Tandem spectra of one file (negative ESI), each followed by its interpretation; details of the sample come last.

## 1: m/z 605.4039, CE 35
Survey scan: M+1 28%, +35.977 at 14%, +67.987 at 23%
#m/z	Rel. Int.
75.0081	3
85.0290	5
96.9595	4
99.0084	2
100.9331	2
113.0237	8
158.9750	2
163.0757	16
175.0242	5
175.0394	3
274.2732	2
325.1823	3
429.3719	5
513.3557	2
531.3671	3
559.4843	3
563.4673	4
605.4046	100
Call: Composition C35H57O8-; not identified further. (p = 0.99). Retention time: 175 s.
Assigned peaks: m/z 605.4046 C35H57O8- precursor | m/z 531.3671 C32H51O6- (loss of C3H6O2) | m/z 513.3557 C32H49O5- (loss of C3H8O3) | m/z 429.3719 C29H49O2- | m/z 175.0394 C10H7O3- | m/z 175.0242 C6H7O6- | m/z 163.0757 C10H11O2- | m/z 113.0237 C5H5O3- | m/z 99.0084 C4H3O3- | m/z 85.0290 C4H5O2- | m/z 75.0081 C2H3O3-

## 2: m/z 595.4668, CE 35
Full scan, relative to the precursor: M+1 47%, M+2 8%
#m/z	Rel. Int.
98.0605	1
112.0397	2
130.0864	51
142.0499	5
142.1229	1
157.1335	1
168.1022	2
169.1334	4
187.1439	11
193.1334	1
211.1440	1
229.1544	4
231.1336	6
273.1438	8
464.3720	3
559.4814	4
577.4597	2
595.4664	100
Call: Ion formula probably C34H63N2O6-. (p = 0.76). Retention time: 176 s.
Assigned peaks: m/z 595.4664 C34H63N2O6- precursor | m/z 464.3720 C28H50NO4- | m/z 273.1438 C12H21N2O5- | m/z 231.1336 C10H19N2O4- | m/z 229.1544 C11H21N2O3- | m/z 187.1439 C9H19N2O2- | m/z 169.1334 C9H17N2O- | m/z 142.0499 C6H8NO3- | m/z 130.0864 C6H12NO2- | m/z 112.0397 C5H6NO2-

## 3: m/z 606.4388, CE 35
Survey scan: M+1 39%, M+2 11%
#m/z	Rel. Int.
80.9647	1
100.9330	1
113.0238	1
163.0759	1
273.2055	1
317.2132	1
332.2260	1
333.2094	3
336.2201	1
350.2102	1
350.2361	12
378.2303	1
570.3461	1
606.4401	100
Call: Precursor ion composition C32H64NO7S-; no structure assigned. Retention time: 177 s.
Assigned peaks: m/z 606.4401 C32H64NO7S- precursor | m/z 378.2303 C18H36NO5S- | m/z 350.2361 C17H36NO4S- | m/z 336.2201 C16H34NO4S- | m/z 333.2094 C17H33O4S- | m/z 273.2055 C15H29O4- | m/z 163.0759 C10H11O2- | m/z 113.0238 C5H5O3- | m/z 80.9647 HO3S-

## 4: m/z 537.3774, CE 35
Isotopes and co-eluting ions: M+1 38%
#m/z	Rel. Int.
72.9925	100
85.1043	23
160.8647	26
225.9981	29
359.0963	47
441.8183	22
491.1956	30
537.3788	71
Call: Not annotated. Retention time: 179 s.

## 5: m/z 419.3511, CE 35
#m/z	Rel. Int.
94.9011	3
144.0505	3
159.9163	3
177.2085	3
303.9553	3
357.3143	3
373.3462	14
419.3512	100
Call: Composition C27H47O3-; not identified further. (p = 0.95). Retention time: 183 s.
Assigned peaks: m/z 419.3512 C27H47O3- precursor | m/z 373.3462 C26H45O- (loss of CH2O2) | m/z 357.3143 C25H41O- (loss of C2H6O2)

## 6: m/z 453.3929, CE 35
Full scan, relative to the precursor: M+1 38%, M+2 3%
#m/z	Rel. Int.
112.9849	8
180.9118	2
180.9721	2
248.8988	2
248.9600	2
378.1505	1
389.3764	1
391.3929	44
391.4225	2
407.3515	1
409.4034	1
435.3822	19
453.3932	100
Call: C28H53O4-; most likely C28H54O4 as [M-H]-. No structure assigned. Likely class: Fatty Acyls. (p = 0.96). Retention time: 183 s.
Assigned peaks: m/z 453.3932 C28H53O4- precursor | m/z 435.3822 C28H51O3- (loss of H2O) | m/z 391.3929 C27H51O- (loss of CH2O3)

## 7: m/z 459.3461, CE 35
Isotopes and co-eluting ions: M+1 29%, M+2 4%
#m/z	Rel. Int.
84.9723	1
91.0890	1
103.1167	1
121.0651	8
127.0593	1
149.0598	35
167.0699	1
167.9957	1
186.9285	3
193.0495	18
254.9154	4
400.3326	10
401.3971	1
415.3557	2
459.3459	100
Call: C29H47O4-; most likely C29H48O4 as [M-H]-. No structure assigned. Likely class: Prenol lipids. (p = 0.93). Retention time: 189 s.
Structure candidates for C29H48O4 [M-H]-, most likely first: Cc1c(O)c(C)c(C(=O)O)c2c1CCC(C)(CCCC(C)CCCC(C)CCCC(C)C)O2, p=0.18 | Cc1c(C)c2c(c(C(=O)O)c1O)CCC(C)(CCCC(C)CCCC(C)CCCC(C)C)O2, p=0.13 | Cc1c(O)c(C(=O)O)c(C)c2c1CCC(C)(CCCC(C)CCCC(C)CCCC(C)C)O2 (in silico), p=0.05 | something else, p=0.64
Assigned peaks: m/z 459.3459 C29H47O4- precursor | m/z 415.3557 C28H47O2- (loss of CO2) | m/z 400.3326 C27H44O2-• | m/z 193.0495 C10H9O4- | m/z 149.0598 C9H9O2- | m/z 121.0651 C8H9O-

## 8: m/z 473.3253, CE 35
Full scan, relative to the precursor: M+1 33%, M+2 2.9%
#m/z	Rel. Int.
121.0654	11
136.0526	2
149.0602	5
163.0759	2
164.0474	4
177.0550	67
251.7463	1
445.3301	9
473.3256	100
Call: C29H45O5-; most likely C29H46O5 as [M-H]-. No structure assigned. Likely class: Prenol lipids. (p = 0.94). Retention time: 190 s.
Structure candidates for C29H46O5 [M-H]-, most likely first: Cc1c(C)c2c(c(C=O)c1O)CCC(C)(CCCC(C)CCCC(C)CCCC(C)C(=O)O)O2 (in silico), p=0.16 | Cc1c(O)c(C=O)c(C)c2c1CCC(C)(CCCC(C)CCCC(C)CCCC(C)C(=O)O)O2 (in silico), p=0.04 | something else, p=0.80
Assigned peaks: m/z 473.3256 C29H45O5- precursor | m/z 445.3301 C28H45O4- (loss of CO) | m/z 177.0550 C10H9O3- | m/z 149.0602 C9H9O2- | m/z 121.0654 C8H9O-

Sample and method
Organism or sample type: Homo sapiens
Instrument: Obitrap ID-X Tribrid
Sample: decomposition stage: Skeletonised; material: tibial bone; clinical group: deceased body donor; method: HILIC, negative ESI, metabolomics; time: 872 days post-mortem
Data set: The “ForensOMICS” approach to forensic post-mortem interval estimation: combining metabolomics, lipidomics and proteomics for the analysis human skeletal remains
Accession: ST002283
